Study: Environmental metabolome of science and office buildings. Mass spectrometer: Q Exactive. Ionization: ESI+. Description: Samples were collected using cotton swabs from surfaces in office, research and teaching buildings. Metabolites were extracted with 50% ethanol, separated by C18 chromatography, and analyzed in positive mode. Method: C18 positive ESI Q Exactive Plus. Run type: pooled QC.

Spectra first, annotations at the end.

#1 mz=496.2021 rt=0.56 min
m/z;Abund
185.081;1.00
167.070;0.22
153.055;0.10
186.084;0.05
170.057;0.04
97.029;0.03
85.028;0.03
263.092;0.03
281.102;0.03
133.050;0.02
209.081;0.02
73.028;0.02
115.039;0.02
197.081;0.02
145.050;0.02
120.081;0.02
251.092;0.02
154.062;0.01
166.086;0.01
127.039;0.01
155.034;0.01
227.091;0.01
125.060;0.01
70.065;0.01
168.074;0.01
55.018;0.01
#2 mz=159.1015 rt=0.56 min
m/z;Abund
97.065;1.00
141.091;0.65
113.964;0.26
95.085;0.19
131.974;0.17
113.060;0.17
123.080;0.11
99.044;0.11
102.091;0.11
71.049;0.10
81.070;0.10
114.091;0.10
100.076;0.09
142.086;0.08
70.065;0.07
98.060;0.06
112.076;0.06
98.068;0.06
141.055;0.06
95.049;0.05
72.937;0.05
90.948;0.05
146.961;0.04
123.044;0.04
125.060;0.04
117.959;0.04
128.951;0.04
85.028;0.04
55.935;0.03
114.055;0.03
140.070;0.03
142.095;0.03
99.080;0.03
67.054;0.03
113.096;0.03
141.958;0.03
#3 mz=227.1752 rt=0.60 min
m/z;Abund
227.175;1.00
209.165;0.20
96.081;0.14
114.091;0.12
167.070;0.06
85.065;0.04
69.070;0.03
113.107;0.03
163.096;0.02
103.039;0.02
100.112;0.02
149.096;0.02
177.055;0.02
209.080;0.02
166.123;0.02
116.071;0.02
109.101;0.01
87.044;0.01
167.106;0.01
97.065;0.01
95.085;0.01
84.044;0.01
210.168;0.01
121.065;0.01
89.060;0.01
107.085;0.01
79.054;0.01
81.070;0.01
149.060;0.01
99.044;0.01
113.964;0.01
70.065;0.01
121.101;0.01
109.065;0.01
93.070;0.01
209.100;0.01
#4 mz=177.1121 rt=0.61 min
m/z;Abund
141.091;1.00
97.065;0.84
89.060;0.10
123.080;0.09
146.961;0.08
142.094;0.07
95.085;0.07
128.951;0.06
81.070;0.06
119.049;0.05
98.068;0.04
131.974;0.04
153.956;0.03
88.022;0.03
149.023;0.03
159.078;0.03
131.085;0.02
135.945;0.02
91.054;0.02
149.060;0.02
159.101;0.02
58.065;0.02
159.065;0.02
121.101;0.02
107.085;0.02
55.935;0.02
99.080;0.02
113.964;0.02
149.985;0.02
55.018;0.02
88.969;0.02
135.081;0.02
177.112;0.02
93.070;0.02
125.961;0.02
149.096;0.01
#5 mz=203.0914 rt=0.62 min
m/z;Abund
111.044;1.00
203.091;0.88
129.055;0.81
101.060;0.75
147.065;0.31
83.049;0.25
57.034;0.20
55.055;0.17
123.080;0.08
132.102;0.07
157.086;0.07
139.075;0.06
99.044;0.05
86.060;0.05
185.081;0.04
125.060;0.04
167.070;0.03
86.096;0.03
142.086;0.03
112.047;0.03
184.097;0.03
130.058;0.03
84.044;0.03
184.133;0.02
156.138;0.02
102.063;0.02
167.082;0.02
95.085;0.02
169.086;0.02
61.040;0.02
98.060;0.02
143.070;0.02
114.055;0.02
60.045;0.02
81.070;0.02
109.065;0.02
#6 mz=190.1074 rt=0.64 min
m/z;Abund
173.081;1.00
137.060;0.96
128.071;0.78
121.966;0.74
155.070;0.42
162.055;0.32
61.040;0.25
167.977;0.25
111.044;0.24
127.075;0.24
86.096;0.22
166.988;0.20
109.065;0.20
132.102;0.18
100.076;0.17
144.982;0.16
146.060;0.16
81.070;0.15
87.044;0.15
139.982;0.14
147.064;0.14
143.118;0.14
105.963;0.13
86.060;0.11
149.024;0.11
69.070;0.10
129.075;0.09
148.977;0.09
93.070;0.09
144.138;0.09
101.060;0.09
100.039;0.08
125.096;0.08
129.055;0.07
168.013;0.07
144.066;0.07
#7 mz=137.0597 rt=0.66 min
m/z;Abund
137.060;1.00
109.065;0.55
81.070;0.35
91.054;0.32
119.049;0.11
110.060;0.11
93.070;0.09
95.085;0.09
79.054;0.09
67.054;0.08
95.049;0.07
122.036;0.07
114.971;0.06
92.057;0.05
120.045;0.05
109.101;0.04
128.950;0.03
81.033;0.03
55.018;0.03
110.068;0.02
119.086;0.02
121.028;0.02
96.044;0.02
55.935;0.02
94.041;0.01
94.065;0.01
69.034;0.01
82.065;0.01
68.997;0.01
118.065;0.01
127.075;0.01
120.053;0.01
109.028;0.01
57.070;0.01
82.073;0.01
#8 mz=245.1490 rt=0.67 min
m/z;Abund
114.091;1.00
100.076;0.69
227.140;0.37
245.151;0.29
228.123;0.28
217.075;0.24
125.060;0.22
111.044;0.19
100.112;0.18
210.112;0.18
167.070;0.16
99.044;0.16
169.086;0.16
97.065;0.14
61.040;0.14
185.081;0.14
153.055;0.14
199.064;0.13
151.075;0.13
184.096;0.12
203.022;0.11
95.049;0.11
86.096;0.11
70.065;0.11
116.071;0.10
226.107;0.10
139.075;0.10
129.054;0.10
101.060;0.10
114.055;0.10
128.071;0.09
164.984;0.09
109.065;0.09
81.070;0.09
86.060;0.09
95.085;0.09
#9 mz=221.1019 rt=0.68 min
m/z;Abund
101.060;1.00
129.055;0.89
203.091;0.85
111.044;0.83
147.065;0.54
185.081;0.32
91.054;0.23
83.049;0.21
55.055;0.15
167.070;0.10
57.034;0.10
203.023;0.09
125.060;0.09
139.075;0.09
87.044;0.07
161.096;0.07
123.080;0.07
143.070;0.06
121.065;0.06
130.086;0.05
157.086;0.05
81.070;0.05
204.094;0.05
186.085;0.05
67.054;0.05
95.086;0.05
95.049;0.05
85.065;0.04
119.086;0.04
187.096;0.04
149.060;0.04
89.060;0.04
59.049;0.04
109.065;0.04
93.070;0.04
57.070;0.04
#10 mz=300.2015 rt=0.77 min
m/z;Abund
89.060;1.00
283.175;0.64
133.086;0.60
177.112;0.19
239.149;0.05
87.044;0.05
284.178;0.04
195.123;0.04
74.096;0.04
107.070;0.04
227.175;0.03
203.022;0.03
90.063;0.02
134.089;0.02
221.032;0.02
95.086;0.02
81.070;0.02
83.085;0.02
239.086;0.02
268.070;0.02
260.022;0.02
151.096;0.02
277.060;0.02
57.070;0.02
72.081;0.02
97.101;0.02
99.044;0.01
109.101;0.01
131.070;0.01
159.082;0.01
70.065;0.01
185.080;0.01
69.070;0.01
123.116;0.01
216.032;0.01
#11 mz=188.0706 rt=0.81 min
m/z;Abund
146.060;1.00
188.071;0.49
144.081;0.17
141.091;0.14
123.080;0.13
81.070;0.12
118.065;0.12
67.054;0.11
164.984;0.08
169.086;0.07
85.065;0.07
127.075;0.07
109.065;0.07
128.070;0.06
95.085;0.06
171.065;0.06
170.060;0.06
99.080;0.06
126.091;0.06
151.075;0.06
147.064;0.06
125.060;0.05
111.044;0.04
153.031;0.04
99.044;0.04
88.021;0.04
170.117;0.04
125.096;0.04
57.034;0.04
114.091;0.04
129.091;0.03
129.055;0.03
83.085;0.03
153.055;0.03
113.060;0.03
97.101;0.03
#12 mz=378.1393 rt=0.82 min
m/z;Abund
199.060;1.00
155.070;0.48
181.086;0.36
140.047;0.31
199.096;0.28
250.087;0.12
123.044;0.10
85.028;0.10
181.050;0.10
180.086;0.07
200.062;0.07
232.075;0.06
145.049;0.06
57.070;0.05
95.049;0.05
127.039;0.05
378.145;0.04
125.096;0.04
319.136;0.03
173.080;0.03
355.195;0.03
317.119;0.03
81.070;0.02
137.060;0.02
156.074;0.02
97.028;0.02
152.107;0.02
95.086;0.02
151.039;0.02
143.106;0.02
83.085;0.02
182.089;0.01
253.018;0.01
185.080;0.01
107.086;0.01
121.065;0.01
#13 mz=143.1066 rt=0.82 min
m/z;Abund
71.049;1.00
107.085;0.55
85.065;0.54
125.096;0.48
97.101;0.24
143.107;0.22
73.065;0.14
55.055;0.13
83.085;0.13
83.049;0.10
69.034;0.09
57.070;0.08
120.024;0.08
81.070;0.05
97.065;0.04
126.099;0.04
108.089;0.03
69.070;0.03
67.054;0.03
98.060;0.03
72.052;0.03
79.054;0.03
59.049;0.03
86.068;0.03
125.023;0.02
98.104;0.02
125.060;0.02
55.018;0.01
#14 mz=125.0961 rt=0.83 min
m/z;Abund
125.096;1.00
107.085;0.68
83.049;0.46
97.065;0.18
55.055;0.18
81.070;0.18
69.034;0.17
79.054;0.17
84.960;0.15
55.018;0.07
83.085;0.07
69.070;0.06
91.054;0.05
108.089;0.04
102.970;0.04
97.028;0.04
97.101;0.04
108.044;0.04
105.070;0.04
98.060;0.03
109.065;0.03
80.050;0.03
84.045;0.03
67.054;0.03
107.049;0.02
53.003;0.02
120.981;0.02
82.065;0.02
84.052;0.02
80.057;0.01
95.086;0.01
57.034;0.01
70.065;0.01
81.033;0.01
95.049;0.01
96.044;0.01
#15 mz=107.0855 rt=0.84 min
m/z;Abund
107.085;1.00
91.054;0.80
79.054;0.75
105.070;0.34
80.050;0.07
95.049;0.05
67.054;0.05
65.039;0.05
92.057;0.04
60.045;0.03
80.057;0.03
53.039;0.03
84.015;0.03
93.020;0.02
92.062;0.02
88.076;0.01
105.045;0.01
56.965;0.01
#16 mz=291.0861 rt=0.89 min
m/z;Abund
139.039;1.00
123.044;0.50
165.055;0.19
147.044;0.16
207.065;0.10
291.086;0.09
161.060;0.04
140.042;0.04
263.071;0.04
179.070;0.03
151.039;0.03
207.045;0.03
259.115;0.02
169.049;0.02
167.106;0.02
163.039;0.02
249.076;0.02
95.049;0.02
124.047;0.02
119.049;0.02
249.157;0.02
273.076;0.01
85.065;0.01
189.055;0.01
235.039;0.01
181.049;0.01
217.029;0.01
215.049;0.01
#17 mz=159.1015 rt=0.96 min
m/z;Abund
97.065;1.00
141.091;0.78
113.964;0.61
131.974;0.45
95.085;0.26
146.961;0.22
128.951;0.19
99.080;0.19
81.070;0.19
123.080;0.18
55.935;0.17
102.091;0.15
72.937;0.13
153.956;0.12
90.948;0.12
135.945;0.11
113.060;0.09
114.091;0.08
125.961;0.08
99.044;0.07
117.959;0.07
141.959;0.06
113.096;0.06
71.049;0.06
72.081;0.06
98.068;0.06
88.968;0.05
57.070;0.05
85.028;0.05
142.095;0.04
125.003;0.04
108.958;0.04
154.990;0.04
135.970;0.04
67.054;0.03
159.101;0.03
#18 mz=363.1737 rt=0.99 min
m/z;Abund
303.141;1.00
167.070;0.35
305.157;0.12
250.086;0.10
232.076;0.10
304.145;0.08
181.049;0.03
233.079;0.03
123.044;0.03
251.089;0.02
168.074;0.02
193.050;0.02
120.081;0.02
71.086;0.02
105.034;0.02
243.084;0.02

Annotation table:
1 (496.2021): [M+NH4]+ of 2-[(3,4,5-trihydroxyoxan-2-yl)oxymethyl]-6-(3,4,5-trimethoxyphenoxy)oxane-3,4,5-triol (C20H30O13); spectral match. COc1cc(OC2OC(COC3OCC(O)C(O)C3O)C(O)C(O)C2O)cc(OC)c1OC Stereochemistry is not determined.
Fragment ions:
  263.092: C14H15O5+
  251.092: C13H15O5+
  227.091: C11H15O5+
  209.081: C11H13O4+
  197.081: C10H13O4+
  185.081: C9H13O4+
  167.070: C9H11O3+
  153.055: C8H9O3+
  145.050: C6H9O4+
  133.050: C5H9O4+
  127.039: C6H7O3+
  125.060: C7H9O2+
  115.039: C5H7O3+
  97.029: C5H5O2+
  85.028: C4H5O2+
  73.028: C3H5O2+
  55.018: C3H3O+
2 (159.1015): Ion C8H15O3+, likely [M+H]+ of C8H14O3; structure open.
Fragment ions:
  141.091: C8H13O2+ (H2O lost)
  125.060: C7H9O2+ (CH6O lost)
  123.080: C8H11O+ (2 H2O lost)
  113.060: C6H9O2+ (C2H6O lost)
  99.044: C5H7O2+ (C3H8O lost)
  97.065: C6H9O+ (C2H6O2 lost)
  95.085: C7H11+ (CH2O2 + H2O lost)
  95.049: C6H7O+ (C2H8O2 lost)
  81.070: C6H9+ (C2H6O3 lost)
  71.049: C4H7O+ (C4H8O2 lost)
3 (227.1752): The ion is C12H23N2O2+.
Fragment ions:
  227.175: precursor
  209.165: C12H21N2O+ (H2O lost)
  167.106: C10H15O2+ (C2H8N2 lost)
  166.123: C10H16NO+ (C2H7NO lost)
  149.096: C10H13O+ (C2H10N2O lost)
  121.101: C9H13+
  121.065: C8H9O+
  116.071: C5H10NO2+
  114.091: C6H12NO+
  113.107: C6H13N2+
  109.101: C8H13+
  109.065: C7H9O+
  107.085: C8H11+
  100.112: C6H14N+
  99.044: C5H7O2+
  97.065: C6H9O+
  96.081: C6H10N+
  95.085: C7H11+
  93.070: C7H9+
  87.044: C4H7O2+
  85.065: C5H9O+
  84.044: C4H6NO+
  81.070: C6H9+
  79.054: C6H7+
  70.065: C4H8N+
  69.070: C5H9+
4 (177.1121): Ion C8H17O4+, likely [M+H]+ of C8H16O4; structure open.
Ranked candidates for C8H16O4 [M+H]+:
  CC(O)C1(O)CCC(O)OC1C (in silico), p=0.18
  2,3-Dihydropyrenophorolic acid, CC(O)CCC(O)CCC(=O)O, p=0.04
  none of these, p=0.78
Fragment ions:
  177.112: precursor
  141.091: C8H13O2+ (2 H2O lost)
  123.080: C8H11O+ (3 H2O lost)
  97.065: C6H9O+ (C2H8O3 lost)
  95.085: C7H11+ (CH6O4 lost)
  89.060: C4H9O2+ (C4H8O2 lost)
  81.070: C6H9+ (C2H8O4 lost)
5 (203.0914): The ion is C9H15O5+.
Fragment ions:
  203.091: precursor
  185.081: C9H13O4+ (H2O lost)
  157.086: C8H13O3+ (CH2O2 lost)
  147.065: C6H11O4+ (C3H4O lost)
  139.075: C8H11O2+ (CH2O2 + H2O lost)
  129.055: C6H9O3+ (C3H6O2 lost)
  125.060: C7H9O2+ (C2H6O3 lost)
  123.080: C8H11O+ (CH4O4 lost)
  111.044: C6H7O2+ (C3H8O3 lost)
  101.060: C5H9O2+
  99.044: C5H7O2+
  83.049: C5H7O+
  57.034: C3H5O+
  55.055: C4H7+
6 (190.1074): The ion is C8H16NO4+.
Fragment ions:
  173.081: C8H13O4+ (NH3 lost)
  155.070: C8H11O3+ (H2O + NH3 lost)
  137.060: C8H9O2+ (2 H2O + NH3 lost)
  129.055: C6H9O3+ (C2H7NO lost)
  127.075: C7H11O2+ (CH5NO2 lost)
  111.044: C6H7O2+ (C2H9NO2 lost)
  109.065: C7H9O+ (CH7NO3 lost)
  101.060: C5H9O2+ (C3H7NO2 lost)
  93.070: C7H9+ (CH7NO4 lost)
  87.044: C4H7O2+
  81.070: C6H9+
  69.070: C5H9+
7 (137.0597): The ion is C8H9O2+. Possibly an in-source product of 6.
Fragment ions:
  137.060: precursor
  122.036: C7H6O2+•
  119.049: C8H7O+ (H2O lost)
  109.065: C7H9O+ (CO lost)
  95.049: C6H7O+ (C2H2O lost)
  93.070: C7H9+ (CO2 lost)
  91.054: C7H7+ (CH2O2 lost)
  81.070: C6H9+ (C2O2 lost)
  81.033: C5H5O+ (C3H4O lost)
  79.054: C6H7+ (C2H2O2 lost)
  67.054: C5H7+ (C3H2O2 lost)
  55.018: C3H3O+ (C5H6O lost)
8 (245.1490): The ion is C11H21N2O4+.
Fragment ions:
  245.151: precursor
  228.123: C11H18NO4+ (NH3 lost)
  227.140: C11H19N2O3+ (H2O lost)
  210.112: C11H16NO3+ (H2O + NH3 lost)
  185.081: C9H13O4+ (C2H8N2 lost)
  184.096: C9H14NO3+ (C2H7NO lost)
  169.086: C9H13O3+ (C2H8N2O lost)
  167.070: C9H11O3+ (C2H10N2O lost)
  153.055: C8H9O3+ (C3H12N2O lost)
  151.075: C9H11O2+ (C2H10N2O2 lost)
  139.075: C8H11O2+
  129.054: C6H9O3+
  128.071: C6H10NO2+
  125.060: C7H9O2+
  116.071: C5H10NO2+
  114.091: C6H12NO+
  114.055: C5H8NO2+
  111.044: C6H7O2+
  109.065: C7H9O+
  101.060: C5H9O2+
  100.112: C6H14N+
  100.076: C5H10NO+
  99.044: C5H7O2+
  97.065: C6H9O+
  95.085: C7H11+
  95.049: C6H7O+
  86.096: C5H12N+
  86.060: C4H8NO+
  81.070: C6H9+
  70.065: C4H8N+
9 (221.1019): The ion is C9H17O6+.
Fragment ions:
  203.091: C9H15O5+ (H2O lost)
  185.081: C9H13O4+ (2 H2O lost)
  167.070: C9H11O3+ (3 H2O lost)
  157.086: C8H13O3+ (CH2O2 + H2O lost)
  149.060: C9H9O2+ (H8O4 lost)
  147.065: C6H11O4+ (C3H6O2 lost)
  143.070: C7H11O3+ (C2H6O3 lost)
  139.075: C8H11O2+ (CH6O4 lost)
  129.055: C6H9O3+ (C3H8O3 lost)
  125.060: C7H9O2+ (C2H8O4 lost)
  123.080: C8H11O+ (CH6O5 lost)
  121.065: C8H9O+
  111.044: C6H7O2+
  109.065: C7H9O+
  101.060: C5H9O2+
  95.086: C7H11+
  95.049: C6H7O+
  91.054: C7H7+
  89.060: C4H9O2+
  87.044: C4H7O2+
  85.065: C5H9O+
  83.049: C5H7O+
  81.070: C6H9+
  67.054: C5H7+
  59.049: C3H7O+
  57.034: C3H5O+
  55.055: C4H7+
10 (300.2015): Hexaethylene glycol, OCCOCCOCCOCCOCCOCCO; C12H26O7, [M+NH4]+. No standard was run.
Ranked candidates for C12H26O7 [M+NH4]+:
  Hexaethylene glycol, OCCOCCOCCOCCOCCOCCO, p=0.93
  none of these, p=0.07
Fragment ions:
  283.175: C12H27O7+ (NH3 lost)
  239.149: C10H23O6+ (piece *OCCOCCOCCOCCOCCO)
  133.086: C6H13O3+ (piece *CCOCCOCCO)
  89.060: C4H9O2+ (piece *CCOCCO)
  87.044: C4H7O2+
11 (188.0706): The ion is C11H10NO2+.
Fragment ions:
  188.071: precursor
  170.060: C11H8NO+ (H2O lost)
  146.060: C9H8NO+ (C2H2O lost)
  144.081: C10H10N+ (CO2 lost)
  118.065: C8H8N+ (C3H2O2 lost)
  111.044: C6H7O2+ (C5H3N lost)
  99.044: C5H7O2+ (C6H3N lost)
  67.054: C5H7+
12 (378.1393): [M+NH4]+ of C15H20O10: Glucosyringic acid, COc1cc(C(=O)O)cc(OC)c1OC1OC(CO)C(O)C(O)C1O, or an isomer much like it. Class: Tannins.
Ranked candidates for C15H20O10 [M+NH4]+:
  Glucosyringic acid, COc1cc(C(=O)O)cc(OC)c1OC1OC(CO)C(O)C(O)C1O, p=0.35
  Benzoic acid + 1O, 2MeO, O-Hex, COc1cc(C(=O)OC2OC(CO)C(O)C(O)C2O)cc(OC)c1O, p=0.18
  none of these, p=0.47
Fragment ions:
  199.096: C10H15O4+
  199.060: C9H11O5+
  181.086: C10H13O3+
  181.050: C9H9O4+
  180.086: C6H14NO5+
  155.070: C8H11O3+
  145.049: C6H9O4+
  140.047: C7H8O3+•
  127.039: C6H7O3+
  123.044: C7H7O2+
  95.049: C6H7O+
  85.028: C4H5O2+
  57.070: C4H9+
13 (143.1066): Ion C8H15O2+, likely [M+H]+ of C8H14O2; structure open.
Fragment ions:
  143.107: precursor
  125.096: C8H13O+ (H2O lost)
  107.085: C8H11+ (2 H2O lost)
  97.101: C7H13+ (CH2O2 lost)
  85.065: C5H9O+ (C3H6O lost)
  83.085: C6H11+ (C2H4O2 lost)
  83.049: C5H7O+ (C3H8O lost)
  81.070: C6H9+ (C2H6O2 lost)
  73.065: C4H9O+ (C4H6O lost)
  71.049: C4H7O+ (C4H8O lost)
  69.034: C4H5O+ (C4H10O lost)
  57.070: C4H9+ (C4H6O2 lost)
  55.055: C4H7+ (C4H8O2 lost)
14 (125.0961): The ion is C8H13O+. May be an in-source fragment.
Fragment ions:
  125.096: precursor
  109.065: C7H9O+ (CH4 lost)
  107.085: C8H11+ (H2O lost)
  97.101: C7H13+ (CO lost)
  97.065: C6H9O+ (C2H4 lost)
  91.054: C7H7+ (CH6O lost)
  83.085: C6H11+ (C2H2O lost)
  83.049: C5H7O+ (C3H6 lost)
  81.070: C6H9+ (C2H4O lost)
  79.054: C6H7+ (C2H6O lost)
  69.070: C5H9+ (C3H4O lost)
  69.034: C4H5O+ (C4H8 lost)
  55.055: C4H7+ (C4H6O lost)
  55.018: C3H3O+ (C5H10 lost)
15 (107.0855): The ion is C8H11+. May be an in-source fragment.
Fragment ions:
  107.085: precursor
  91.054: C7H7+ (CH4 lost)
  79.054: C6H7+ (C2H4 lost)
  67.054: C5H7+ (C3H4 lost)
  65.039: C5H5+ (C3H6 lost)
16 (291.0861): Putatively epicatechin (C15H14O6, [M+H]+): Oc1cc(O)c2c(c1)OC(c1ccc(O)c(O)c1)C(O)C2 Alternative with the same formula: 3`,4,4`,5,7-Pentahydroxyflavan (Oc1cc(O)c2c(c1)OC(c1ccc(O)c(O)c1)CC2O).
Fragment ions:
  291.086: precursor
  249.076: C13H13O5+ (C2H2O lost)
  207.065: C11H11O4+ (C4H4O2 lost)
  189.055: C11H9O3+
  181.049: C9H9O4+
  179.070: C10H11O3+
  169.049: C8H9O4+
  165.055: C9H9O3+
  163.039: C9H7O3+
  161.060: C10H9O2+
  151.039: C8H7O3+
  147.044: C9H7O2+
  139.039: C7H7O3+
  123.044: C7H7O2+
  119.049: C8H7O+
  95.049: C6H7O+
17 (159.1015): Ion C8H15O3+, likely [M+H]+ of C8H14O3; structure open.
Fragment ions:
  159.101: precursor
  141.091: C8H13O2+ (H2O lost)
  123.080: C8H11O+ (2 H2O lost)
  113.096: C7H13O+ (CH2O2 lost)
  113.060: C6H9O2+ (C2H6O lost)
  99.080: C6H11O+ (C2H4O2 lost)
  99.044: C5H7O2+ (C3H8O lost)
  97.065: C6H9O+ (C2H6O2 lost)
  95.085: C7H11+ (CH2O2 + H2O lost)
  85.028: C4H5O2+ (C4H10O lost)
  81.070: C6H9+ (C2H6O3 lost)
  71.049: C4H7O+ (C4H8O2 lost)
  57.070: C4H9+
18 (363.1737): Unassigned.
